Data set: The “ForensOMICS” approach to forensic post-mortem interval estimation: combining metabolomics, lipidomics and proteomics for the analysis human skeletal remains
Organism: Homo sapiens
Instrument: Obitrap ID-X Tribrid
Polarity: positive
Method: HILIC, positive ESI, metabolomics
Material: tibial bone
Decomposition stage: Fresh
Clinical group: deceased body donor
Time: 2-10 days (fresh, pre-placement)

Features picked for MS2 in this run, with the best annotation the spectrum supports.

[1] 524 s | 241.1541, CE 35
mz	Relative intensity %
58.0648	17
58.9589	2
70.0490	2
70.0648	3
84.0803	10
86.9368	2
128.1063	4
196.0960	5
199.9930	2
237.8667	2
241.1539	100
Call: Ion formula C12H21N2O3+; adduct and structure open. Likely class: Carboxylic acids and derivatives. Confidence 1.00.
Annotated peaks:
241.1539 precursor
196.0960 C10H14NO3+ (loss of C2H7N)
128.1063 C7H14NO+
84.0803 C5H10N+
70.0648 C4H8N+
58.0648 C3H8N+
Chance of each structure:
N,N-dimethyl-prolyl-proline, C[N+]1(C)CCCC1C(=O)N1CCCC1C(=O)O as [M]+ 30%
CN(C)CCC=CC(=O)N1CCCC1C(=O)O as [M+H]+ (in silico) 3%
not listed 67%

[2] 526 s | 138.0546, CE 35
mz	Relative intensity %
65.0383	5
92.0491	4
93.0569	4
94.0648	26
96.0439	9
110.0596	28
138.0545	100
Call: Ion formula C7H8NO2+; adduct and structure open. Likely class: Pyridines and derivatives. Confidence 1.00.
Annotated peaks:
138.0545 precursor
110.0596 C6H8NO+ (loss of CO)
96.0439 C5H6NO+ (loss of C2H2O)
94.0648 C6H8N+ (loss of CO2)
93.0569 C6H7N+•
92.0491 C6H6N+ (loss of CH2O2)
65.0383 C5H5+ (loss of C2H3NO2)

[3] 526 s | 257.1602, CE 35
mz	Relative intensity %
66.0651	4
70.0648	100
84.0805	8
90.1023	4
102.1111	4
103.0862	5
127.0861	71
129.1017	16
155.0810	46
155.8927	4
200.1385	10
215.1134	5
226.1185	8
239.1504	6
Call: Ion formula C11H21N4O3+; adduct and structure open. Confidence 0.99.
Annotated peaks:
226.1185 C10H16N3O3+ (loss of CH5N)
215.1134 C8H15N4O3+ (loss of C3H6)
200.1385 C9H18N3O2+ (loss of C2H3NO)
155.0810 C7H11N2O2+
129.1017 C6H13N2O+
127.0861 C6H11N2O+
103.0862 C4H11N2O+
90.1023 C3H12N3+
84.0805 C5H10N+
70.0648 C4H8N+

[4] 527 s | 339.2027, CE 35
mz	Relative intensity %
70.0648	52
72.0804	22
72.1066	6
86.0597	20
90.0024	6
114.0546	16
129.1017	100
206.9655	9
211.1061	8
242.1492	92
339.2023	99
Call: Ion C16H27N4O4+, likely [M+H]+ of C16H26N4O4; structure open. Likely class: Carboxylic acids and derivatives. Confidence 0.94.
Annotated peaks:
339.2023 precursor
242.1492 C11H20N3O3+ (loss of C5H7NO)
211.1061 C10H15N2O3+
129.1017 C6H13N2O+
114.0546 C5H8NO2+
86.0597 C4H8NO+
72.0804 C4H10N+
70.0648 C4H8N+

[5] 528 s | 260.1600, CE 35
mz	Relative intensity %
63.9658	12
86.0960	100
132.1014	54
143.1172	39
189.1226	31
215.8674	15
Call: Ion C11H22N3O4+, likely [M+H]+ of C11H21N3O4; structure open. Likely class: Polypeptides. Confidence 0.96.
Annotated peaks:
189.1226 C8H17N2O3+ (loss of C3H5NO)
143.1172 C7H15N2O+
132.1014 C6H14NO2+
86.0960 C5H12N+
Chance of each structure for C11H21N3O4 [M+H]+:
Ala-Gly-Leu, CC(C)CC(NC(=O)CNC(=O)C(C)N)C(=O)O 45%
Ala-Gly-Ile, CCC(C)C(NC(=O)CNC(=O)C(C)N)C(=O)O 7%
not listed 48%

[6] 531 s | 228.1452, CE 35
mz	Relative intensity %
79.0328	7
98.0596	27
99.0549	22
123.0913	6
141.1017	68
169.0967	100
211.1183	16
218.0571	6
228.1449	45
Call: Ion C9H18N5O2+, likely [M+H]+ of C9H17N5O2; structure open. Likely class: Carboxylic acids and derivatives. Confidence 0.98.
Annotated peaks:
228.1449 precursor
211.1183 C9H15N4O2+ (loss of NH3)
169.0967 C8H13N2O2+ (loss of CH5N3)
141.1017 C7H13N2O+ (loss of C2H5N3O)
123.0913 C7H11N2+
99.0549 C4H7N2O+
98.0596 C5H8NO+
Chance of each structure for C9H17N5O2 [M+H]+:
CC1NC(=O)C(CCCNC(=N)N)NC1=O (in silico) 15%
not listed 85%

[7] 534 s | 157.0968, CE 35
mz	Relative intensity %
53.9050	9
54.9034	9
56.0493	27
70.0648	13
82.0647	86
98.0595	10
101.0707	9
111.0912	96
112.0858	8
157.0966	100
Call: Ion formula C7H13N2O2+; adduct and structure open. Likely class: Carboxylic acids and derivatives. Possibly formed in the source. Confidence 1.00.
Annotated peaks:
157.0966 precursor
111.0912 C6H11N2+ (loss of CH2O2)
101.0707 C4H9N2O+ (loss of C3H4O)
98.0595 C5H8NO+ (loss of C2H5NO)
82.0647 C5H8N+ (loss of C2H5NO2)
70.0648 C4H8N+ (loss of C3H5NO2)
56.0493 C3H6N+

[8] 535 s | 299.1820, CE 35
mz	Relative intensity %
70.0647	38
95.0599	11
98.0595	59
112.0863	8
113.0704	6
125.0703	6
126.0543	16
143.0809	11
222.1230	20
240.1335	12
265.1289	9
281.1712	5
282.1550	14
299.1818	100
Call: Ion C12H23N6O3+, likely [M+H]+ of C12H22N6O3; structure open. Likely class: Carboxylic acids and derivatives. Confidence 0.93.
Annotated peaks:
299.1818 precursor
282.1550 C12H20N5O3+ (loss of NH3)
281.1712 C12H21N6O2+ (loss of H2O)
240.1335 C11H18N3O3+ (loss of CH5N3)
222.1230 C11H16N3O2+ (loss of CH7N3O)
143.0809 C6H11N2O2+
126.0543 C6H8NO2+
125.0703 C6H9N2O+
113.0704 C5H9N2O+
112.0863 C5H10N3+
98.0595 C5H8NO+
95.0599 C5H7N2+
70.0647 C4H8N+
Chance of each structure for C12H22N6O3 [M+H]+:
NC(=O)C(CCCN=C(N)N)NC(=O)CN1CCCC1=O (in silico) 9%
NC(=O)C(CCCN=C(N)N)NC(=O)C1CCCN1C=O (in silico) 5%
not listed 86%

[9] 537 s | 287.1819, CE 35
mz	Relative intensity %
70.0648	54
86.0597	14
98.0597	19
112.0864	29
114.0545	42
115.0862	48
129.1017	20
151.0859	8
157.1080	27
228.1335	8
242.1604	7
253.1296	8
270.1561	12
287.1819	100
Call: Ion C11H23N6O3+, likely [M+H]+ of C11H22N6O3; structure open. Likely class: Carboxylic acids and derivatives. Confidence 0.99.
Annotated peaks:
287.1819 precursor
242.1604 C10H20N5O2+ (loss of CH3NO)
228.1335 C10H18N3O3+ (loss of CH5N3)
157.1080 C6H13N4O+
151.0859 C8H11N2O+
129.1017 C6H13N2O+
115.0862 C5H11N2O+
114.0545 C5H8NO2+
112.0864 C5H10N3+
98.0597 C5H8NO+
86.0597 C4H8NO+
70.0648 C4H8N+

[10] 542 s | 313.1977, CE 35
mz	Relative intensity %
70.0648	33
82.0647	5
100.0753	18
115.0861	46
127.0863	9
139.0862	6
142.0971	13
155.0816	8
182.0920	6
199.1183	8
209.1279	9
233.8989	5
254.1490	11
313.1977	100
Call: Ion C13H25N6O3+, likely [M+H]+ of C13H24N6O3; structure open. Likely class: Carboxylic acids and derivatives. Confidence 0.93.
Annotated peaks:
313.1977 precursor
254.1490 C12H20N3O3+ (loss of CH5N3)
209.1279 C11H17N2O2+
199.1183 C8H15N4O2+
182.0920 C8H12N3O2+
155.0816 C7H11N2O2+
142.0971 C6H12N3O+
139.0862 C7H11N2O+
127.0863 C6H11N2O+
115.0861 C5H11N2O+
100.0753 C5H10NO+
82.0647 C5H8N+
70.0648 C4H8N+
Chance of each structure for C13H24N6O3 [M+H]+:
NC(=O)C1CCCN1C(=O)CNC(=O)CCCCN=C(N)N (in silico) 22%
not listed 78%

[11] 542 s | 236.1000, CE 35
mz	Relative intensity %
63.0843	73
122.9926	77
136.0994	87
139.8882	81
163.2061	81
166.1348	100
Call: Unknown.

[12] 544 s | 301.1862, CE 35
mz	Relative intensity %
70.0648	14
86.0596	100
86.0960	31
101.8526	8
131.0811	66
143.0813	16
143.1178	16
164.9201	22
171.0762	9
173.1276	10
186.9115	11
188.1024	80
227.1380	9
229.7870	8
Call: Ion C13H25N4O4+, likely [M+H]+ of C13H24N4O4; structure open. Likely class: Carboxylic acids and derivatives. Confidence 0.98.
Annotated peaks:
227.1380 C11H19N2O3+ (loss of C2H6N2O)
188.1024 C7H14N3O3+
173.1276 C8H17N2O2+
171.0762 C7H11N2O3+
143.1178 C7H15N2O+
143.0813 C6H11N2O2+
131.0811 C5H11N2O2+
86.0960 C5H12N+
86.0596 C4H8NO+
70.0648 C4H8N+
Chance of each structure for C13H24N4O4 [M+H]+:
CC(C)CC(N)C(=O)NCC(=O)N1CC(O)CC1C(N)=O (in silico) 14%
CCC(C)C(N)C(=O)NCC(=O)N1CC(O)CC1C(N)=O (in silico) 8%
not listed 78%

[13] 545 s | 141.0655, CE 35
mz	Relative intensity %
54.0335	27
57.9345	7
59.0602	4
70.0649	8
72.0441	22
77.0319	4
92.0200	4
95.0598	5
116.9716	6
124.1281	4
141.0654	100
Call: Ion C6H9N2O2+, likely [M+H]+ of C6H8N2O2; structure open. Confidence 0.94.
Annotated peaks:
141.0654 precursor
95.0598 C5H7N2+ (loss of CH2O2)
72.0441 C3H6NO+ (loss of C3H3NO)
70.0649 C4H8N+ (loss of C2HNO2)
59.0602 C2H7N2+ (loss of C4H2O2)
54.0335 C3H4N+ (loss of C3H5NO2)

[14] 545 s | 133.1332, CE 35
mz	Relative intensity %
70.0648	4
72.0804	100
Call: Ion formula C6H17N2O+; adduct and structure open. Likely class: Organonitrogen compounds. Confidence 1.00.
Annotated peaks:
72.0804 C4H10N+ (loss of C2H7NO)
70.0648 C4H8N+ (loss of C2H9NO)

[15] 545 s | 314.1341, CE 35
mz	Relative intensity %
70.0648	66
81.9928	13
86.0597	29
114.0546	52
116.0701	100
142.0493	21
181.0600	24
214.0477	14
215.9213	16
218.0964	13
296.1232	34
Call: Ion C13H20N3O6+, likely [M+H]+ of C13H19N3O6; structure open. Likely class: Carboxylic acids and derivatives. Confidence 0.97.
Annotated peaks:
296.1232 C13H18N3O5+ (loss of H2O)
181.0600 C8H9N2O3+
142.0493 C6H8NO3+
116.0701 C5H10NO2+
114.0546 C5H8NO2+
86.0597 C4H8NO+
81.9928 C3NO2+
70.0648 C4H8N+

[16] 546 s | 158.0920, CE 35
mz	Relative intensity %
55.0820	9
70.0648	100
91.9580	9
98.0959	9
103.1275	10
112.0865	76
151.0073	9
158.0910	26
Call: Ion formula C6H12N3O2+; adduct and structure open. Likely class: Carboxylic acids and derivatives. Confidence 0.99.
Annotated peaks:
158.0910 precursor
112.0865 C5H10N3+ (loss of CH2O2)
70.0648 C4H8N+ (loss of C2H4N2O2)

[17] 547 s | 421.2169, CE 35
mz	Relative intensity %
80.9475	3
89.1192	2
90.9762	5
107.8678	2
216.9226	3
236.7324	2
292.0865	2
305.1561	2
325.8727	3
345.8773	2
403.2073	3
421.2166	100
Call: Unassigned.

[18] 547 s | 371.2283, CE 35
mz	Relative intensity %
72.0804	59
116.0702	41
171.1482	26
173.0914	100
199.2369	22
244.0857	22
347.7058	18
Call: Ion C17H31N4O5+, likely [M+H]+ of C17H30N4O5; structure open. Likely class: Polypeptides. Confidence 0.97.
Annotated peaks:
173.0914 C7H13N2O3+
171.1482 C9H19N2O+
116.0702 C5H10NO2+
72.0804 C4H10N+
Chance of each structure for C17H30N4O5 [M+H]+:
CC(C)C(N)C(=O)NC(C(=O)NCC(=O)N1CCCC1C(=O)O)C(C)C (in silico) 20%
not listed 80%

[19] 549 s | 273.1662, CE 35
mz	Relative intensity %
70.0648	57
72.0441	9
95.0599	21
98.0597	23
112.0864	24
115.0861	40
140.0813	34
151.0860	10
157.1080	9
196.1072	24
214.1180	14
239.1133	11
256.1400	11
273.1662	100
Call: Ion C10H21N6O3+, likely [M+H]+ of C10H20N6O3; structure open. Likely class: Carboxylic acids and derivatives. Confidence 0.97.
Annotated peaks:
273.1662 precursor
256.1400 C10H18N5O3+ (loss of NH3)
214.1180 C9H16N3O3+ (loss of CH5N3)
196.1072 C9H14N3O2+ (loss of CH7N3O)
157.1080 C6H13N4O+
151.0860 C8H11N2O+
140.0813 C6H10N3O+
115.0861 C5H11N2O+
112.0864 C5H10N3+
98.0597 C5H8NO+
95.0599 C5H7N2+
72.0441 C3H6NO+
70.0648 C4H8N+

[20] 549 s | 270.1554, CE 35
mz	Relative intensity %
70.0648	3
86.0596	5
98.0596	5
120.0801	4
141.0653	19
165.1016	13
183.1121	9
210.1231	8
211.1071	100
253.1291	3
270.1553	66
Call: Ion C11H20N5O3+, likely [M+H]+ of C11H19N5O3; structure open. Likely class: Carboxylic acids and derivatives. Confidence 0.97.
Annotated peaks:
270.1553 precursor
211.1071 C10H15N2O3+ (loss of CH5N3)
210.1231 C10H16N3O2+ (loss of CH4N2O)
183.1121 C9H15N2O2+ (loss of C2H5N3O)
165.1016 C9H13N2O+
141.0653 C6H9N2O2+
120.0801 C8H10N+
98.0596 C5H8NO+
86.0596 C4H8NO+
Chance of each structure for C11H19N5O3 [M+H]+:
N=C(N)NCCCC1NC(=O)C2CC(O)CN2C1=O (in silico) 20%
not listed 80%

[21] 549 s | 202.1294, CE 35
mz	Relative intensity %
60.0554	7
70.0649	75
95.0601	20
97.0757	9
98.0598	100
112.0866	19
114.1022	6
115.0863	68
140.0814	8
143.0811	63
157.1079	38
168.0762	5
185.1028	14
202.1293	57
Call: Ion C7H16N5O2+, likely [M+H]+ of C7H15N5O2; structure open. Likely class: Carboxylic acids and derivatives. Confidence 0.99.
Annotated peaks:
202.1293 precursor
185.1028 C7H13N4O2+ (loss of NH3)
157.1079 C6H13N4O+ (loss of CH3NO)
143.0811 C6H11N2O2+ (loss of CH5N3)
140.0814 C6H10N3O+ (loss of CH6N2O)
115.0863 C5H11N2O+ (loss of C2H5N3O)
114.1022 C5H12N3+ (loss of C2H4N2O2)
112.0866 C5H10N3+ (loss of C2H6N2O2)
98.0598 C5H8NO+
97.0757 C5H9N2+
95.0601 C5H7N2+
70.0649 C4H8N+
Chance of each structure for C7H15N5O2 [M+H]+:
NC(N)=NCCCC(N)C(=O)NC=O (in silico) 8%
5-(diaminomethylideneamino)-2-formamidopentanamide, NC(=O)C(CCCN=C(N)N)NC=O (in silico) 7%
2-(diaminomethylideneamino)-5-formamidopentanamide, NC(=O)C(CCCNC=O)N=C(N)N 3%
not listed 82%

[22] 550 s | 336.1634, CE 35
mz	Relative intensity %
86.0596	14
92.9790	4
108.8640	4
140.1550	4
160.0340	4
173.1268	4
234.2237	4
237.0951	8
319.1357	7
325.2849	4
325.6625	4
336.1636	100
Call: Ion C13H23N5NaO4+, likely [M+Na]+ of C13H23N5O4; structure open. Another ion of the same compound would help confirm this. Confidence 0.92.
Annotated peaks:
336.1636 precursor
319.1357 C13H20N4NaO4+ (loss of NH3)
237.0951 C8H14N4NaO3+ (loss of C5H9NO)
173.1268 C8H17N2O2+
160.0340 C4H6N3O4+
86.0596 C4H8NO+

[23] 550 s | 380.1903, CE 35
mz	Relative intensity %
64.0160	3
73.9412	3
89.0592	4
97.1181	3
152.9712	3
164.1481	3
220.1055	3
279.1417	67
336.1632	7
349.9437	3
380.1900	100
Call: Unassigned.

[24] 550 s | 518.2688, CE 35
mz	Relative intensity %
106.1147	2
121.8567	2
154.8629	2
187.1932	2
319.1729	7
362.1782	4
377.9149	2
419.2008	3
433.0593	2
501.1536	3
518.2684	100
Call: Unassigned.

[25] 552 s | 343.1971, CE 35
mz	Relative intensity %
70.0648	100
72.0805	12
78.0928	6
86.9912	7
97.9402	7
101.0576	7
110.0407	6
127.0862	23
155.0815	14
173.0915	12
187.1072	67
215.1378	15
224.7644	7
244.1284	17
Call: Ion C15H27N4O5+, likely [M+H]+ of C15H26N4O5; structure open. Likely class: Polypeptides. Confidence 0.97.
Annotated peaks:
244.1284 C10H18N3O4+ (loss of C5H9NO)
215.1378 C10H19N2O3+
187.1072 C8H15N2O3+
173.0915 C7H13N2O3+
155.0815 C7H11N2O2+
127.0862 C6H11N2O+
72.0805 C4H10N+
70.0648 C4H8N+
Chance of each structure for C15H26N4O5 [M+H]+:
CC(NC(=O)C1CCCN1C(=O)CNC(=O)C(N)C(C)C)C(=O)O (in silico) 23%
not listed 77%

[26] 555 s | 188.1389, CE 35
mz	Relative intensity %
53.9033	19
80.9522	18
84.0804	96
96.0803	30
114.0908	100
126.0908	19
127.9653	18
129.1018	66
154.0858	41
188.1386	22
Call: Ion C8H18N3O2+, likely [M+H]+ of C8H17N3O2; structure open. Confidence 0.90.
Annotated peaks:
188.1386 precursor
129.1018 C6H13N2O+ (loss of C2H5NO)
126.0908 C7H12NO+ (loss of CH6N2O)
114.0908 C6H12NO+ (loss of C2H6N2O)
96.0803 C6H10N+ (loss of C2H8N2O2)
84.0804 C5H10N+
Chance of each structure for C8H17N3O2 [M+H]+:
6-amino-N-(2-amino-2-oxoethyl)hexanamide, NCCCCCC(=O)NCC(N)=O 12%
NCCCCCC(=O)NC(=O)CN (in silico) 8%
not listed 80%

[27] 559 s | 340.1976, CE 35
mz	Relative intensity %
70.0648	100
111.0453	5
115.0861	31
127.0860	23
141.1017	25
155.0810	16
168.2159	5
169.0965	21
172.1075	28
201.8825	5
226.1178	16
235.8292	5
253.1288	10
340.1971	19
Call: Ion C15H26N5O4+, likely [M+H]+ of C15H25N5O4; structure open. Likely class: Polypeptides. Confidence 0.99.
Annotated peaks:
340.1971 precursor
253.1288 C11H17N4O3+ (loss of C4H9NO)
226.1178 C10H16N3O3+
172.1075 C7H14N3O2+
169.0965 C8H13N2O2+
155.0810 C7H11N2O2+
141.1017 C7H13N2O+
127.0860 C6H11N2O+
115.0861 C5H11N2O+
70.0648 C4H8N+
Chance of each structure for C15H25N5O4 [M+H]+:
CC(NC(=O)C1CCCN1)C(=O)NCC(=O)N1CCCC1C(N)=O (in silico) 15%
not listed 85%

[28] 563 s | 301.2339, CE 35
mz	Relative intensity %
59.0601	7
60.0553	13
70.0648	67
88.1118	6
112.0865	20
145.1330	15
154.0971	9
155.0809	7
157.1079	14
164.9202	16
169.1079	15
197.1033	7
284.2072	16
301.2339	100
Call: Ion C13H29N6O2+, likely [M+H]+ of C13H28N6O2; structure open. Likely class: Carboxylic acids and derivatives. Confidence 0.98.
Annotated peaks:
301.2339 precursor
284.2072 C13H26N5O2+ (loss of NH3)
169.1079 C7H13N4O+
157.1079 C6H13N4O+
155.0809 C7H11N2O2+
154.0971 C7H12N3O+
145.1330 C7H17N2O+
112.0865 C5H10N3+
88.1118 C5H14N+
70.0648 C4H8N+
59.0601 C2H7N2+
Chance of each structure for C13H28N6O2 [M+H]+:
CC(C)CCNC(=O)CNC(=O)C(N)CCCN=C(N)N (in silico) 9%
CCC(C)CNC(=O)CNC(=O)C(N)CCCN=C(N)N (in silico) 8%
not listed 83%

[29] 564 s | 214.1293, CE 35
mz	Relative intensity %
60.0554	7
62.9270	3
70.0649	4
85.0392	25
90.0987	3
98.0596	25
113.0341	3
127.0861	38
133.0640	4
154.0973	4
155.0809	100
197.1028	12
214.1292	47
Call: Ion C8H16N5O2+, likely [M+H]+ of C8H15N5O2; structure open. Likely class: Carboxylic acids and derivatives. Confidence 1.00.
Annotated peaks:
214.1292 precursor
197.1028 C8H13N4O2+ (loss of NH3)
155.0809 C7H11N2O2+ (loss of CH5N3)
127.0861 C6H11N2O+ (loss of C2H5N3O)
98.0596 C5H8NO+
85.0392 C3H5N2O+
70.0649 C4H8N+
Chance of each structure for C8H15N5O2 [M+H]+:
2-[3-[(2S)-3,6-dioxopiperazin-2-yl]propyl]guanidine, NC(N)=NCCCC1NC(=O)CNC1=O 46%
not listed 54%

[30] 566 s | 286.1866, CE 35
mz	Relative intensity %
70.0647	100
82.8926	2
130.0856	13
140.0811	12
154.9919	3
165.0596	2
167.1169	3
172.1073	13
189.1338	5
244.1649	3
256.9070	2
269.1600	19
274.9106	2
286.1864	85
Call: Ion C12H24N5O3+, likely [M+H]+ of C12H23N5O3; structure open. Likely class: Carboxylic acids and derivatives. Confidence 0.99.
Annotated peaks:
286.1864 precursor
269.1600 C12H21N4O3+ (loss of NH3)
189.1338 C7H17N4O2+ (loss of C5H7NO)
172.1073 C7H14N3O2+
140.0811 C6H10N3O+
130.0856 C6H12NO2+
70.0647 C4H8N+
